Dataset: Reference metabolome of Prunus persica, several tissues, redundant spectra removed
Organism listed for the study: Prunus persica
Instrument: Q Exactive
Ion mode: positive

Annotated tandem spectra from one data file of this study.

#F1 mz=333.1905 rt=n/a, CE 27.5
[57.0707,16.5] [C4H9+]  [61.0291,16.1] [C2H5O2+]  [69.0342,37.5] [C4H5O+]  [81.0339,17.9] [C5H5O+]  [85.0289,100.0] [C4H5O2+]  [95.0858,56.5] [C7H11+]  [97.0287,37.1] [C5H5O2+]  [99.0808,16.8] [C6H11O+]  [105.0337,15.5] [C7H5O+]  [109.1014,24.2] [C8H13+]  [113.0963,33.5] [C7H13O+]  [127.1116,24.9] [C8H15O+]  [153.1271,54.8] [C10H17O+]  [171.1377,31.0] [C10H19O2+].
Result: Composition C16H29O7+; not identified further. Estimated probability 1.00.

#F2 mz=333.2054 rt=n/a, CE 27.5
[55.0551,3.6]  [67.0185,2.9]  [69.0705,2.6]  [83.0859,2.2]  [92.0913,2.1]  [103.0546,3.5]  [121.0647,6.6] [C8H9O+]  [137.0233,2.4]  [177.0543,100.0] [C10H9O3+]  [333.2052,25.6] [C20H29O4+ (precursor)].
Result: Likely formula C20H28O4 ([M+H]+, ion C20H29O4+). Estimated probability 0.96.

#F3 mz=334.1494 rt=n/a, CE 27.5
[57.0342,3.3]  [61.0292,4.7] [C2H5O2+]  [69.0342,8.3] [C4H5O+]  [81.0340,3.9]  [85.0289,37.5] [C4H5O2+]  [91.0547,15.9] [C7H7+]  [97.0287,9.9] [C5H5O2+]  [109.0285,3.4]  [119.0493,13.5] [C8H7O+]  [127.0388,5.9] [C6H7O3+]  [137.0596,100.0] [C8H9O2+]  [145.0494,5.6] [C6H9O4+]  [155.0704,6.7] [C8H11O3+]  [162.0551,3.0].
Result: Likely formula C14H20O8 ([M+NH4]+, ion C14H24NO8+). Class: Organooxygen compounds. Estimated probability 0.99.
Ranked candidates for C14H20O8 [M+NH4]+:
20% 2-Hydroxy-4-(2-hydroxyethyl)phenyl-beta-D-glucopyranoside, OCCc1ccc(OC2OC(CO)C(O)C(O)C2O)c(O)c1
9% Cimidahurinine, OCCc1ccc(O)c(OC2OC(CO)C(O)C(O)C2O)c1
71% not listed
